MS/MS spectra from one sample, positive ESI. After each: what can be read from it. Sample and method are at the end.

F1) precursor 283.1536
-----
97.0648;67 = C6H9O+ (C9H14O4 lost)
107.0856;39 = C8H11+ (C7H12O5 lost)
109.0648;58 = C7H9O+ (C8H14O4 lost)
113.0597;43 = C6H9O2+ (C9H14O3 lost)
123.0804;97
133.1012;47 = C10H13+ (C5H10O5 lost)
137.0962;41 = C9H13O+ (C6H10O4 lost)
139.0753;64 = C8H11O2+ (C7H12O3 lost)
159.1168;63 = C12H15+ (C3H8O5 lost)
161.0962;39 = C11H13O+ (C4H10O4 lost)
167.0704;54 = C9H11O3+ (C6H12O2 lost)
177.1274;100 = C12H17O+ (C3H6O4 lost)
179.1066;43 = C11H15O2+ (C4H8O3 lost)
187.1118;52 = C13H15O+ (C2H8O4 lost)
195.1380;47 = C12H19O2+ (C3H4O3 lost)
205.1224;62 = C13H17O2+ (C2H6O3 lost)
219.1380;64 = C14H19O2+ (CH2O2 + H2O lost)
225.1120;53 = C12H17O4+ (C3H6O lost)
237.1483;59 = C14H21O3+ (CH2O2 lost)
247.1327;47 = C15H19O3+ (2 H2O lost)
265.1432;67 = C15H21O4+ (H2O lost)
283.1535;40 = C15H23O5+ (precursor)
-----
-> The ion is C15H23O5+. Estimated probability 1.00. Elutes at 4.3 min.

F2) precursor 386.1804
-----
109.0647;56 = C7H9O+
123.0805;41
167.0705;34 = C9H11O3+
169.0862;56 = C9H13O3+
203.1068;38 = C13H15O2+ (C5H13NO6 lost)
231.1019;34
245.1172;56 = C15H17O3+ (C3H11NO5 lost)
263.1280;48 = C15H19O4+ (C3H9NO4 lost)
273.1122;46 = C16H17O4+ (C2H11NO4 lost)
273.1484;35 = C17H21O3+ (CH7NO5 lost)
291.1229;62 = C16H19O5+ (C2H9NO3 lost)
305.1384;62 = C17H21O5+ (CH7NO3 lost)
305.1748;38
309.1331;38 = C16H21O6+ (C2H7NO2 lost)
319.1180;47 = C17H19O6+ (CH9NO2 lost)
323.1490;87 = C17H23O6+ (CH5NO2 lost)
333.1330;40 = C18H21O6+ (2 H2O + NH3 lost)
333.1698;53
337.1285;50 = C17H21O7+ (CH7NO lost)
351.1436;100 = C18H23O7+ (H2O + NH3 lost)
351.1810;61
369.1542;68 = C18H25O8+ (NH3 lost)
-----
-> C18H28NO8+; most likely C18H24O8 as [M+NH4]+. No structure assigned. Estimated probability 0.95. Elutes at 4.3 min.

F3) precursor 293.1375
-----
101.0598;24 = C5H9O2+ (C11H12O3 lost)
119.0857;13 = C9H11+ (C7H10O5 lost)
123.0417;21
123.0805;58
135.0806;11 = C9H11O+ (C7H10O4 lost)
145.1010;17 = C11H13+ (C5H8O5 lost)
159.1169;19 = C12H15+ (C4H6O5 lost)
173.0960;21 = C12H13O+ (C4H8O4 lost)
173.1326;12 = C13H17+ (C3H4O5 lost)
175.1118;13 = C12H15O+ (C4H6O4 lost)
187.1117;24 = C13H15O+ (C3H6O4 lost)
201.1272;12 = C14H17O+ (C2H4O4 lost)
205.1220;13 = C13H17O2+ (C3H4O3 lost)
215.1067;17 = C14H15O2+ (C2H6O3 lost)
217.1222;16 = C14H17O2+ (C2H4O3 lost)
229.1221;18 = C15H17O2+ (CH2O2 + H2O lost)
233.1159;19
235.0950;11
247.1325;16 = C15H19O3+ (CH2O2 lost)
275.1281;24 = C16H19O4+ (H2O lost)
275.1638;15
293.1372;100 = C16H21O5+ (precursor)
-----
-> The ion is C16H21O5+. Possibly formed in the source. Estimated probability 0.98. Elutes at 4.3 min.

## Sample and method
Source given for the study: environmental samples
Acquired on: Q Exactive
Sample: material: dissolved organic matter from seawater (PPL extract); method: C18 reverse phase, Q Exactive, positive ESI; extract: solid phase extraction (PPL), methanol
Dataset: Lab ETNP 2017 and 2018
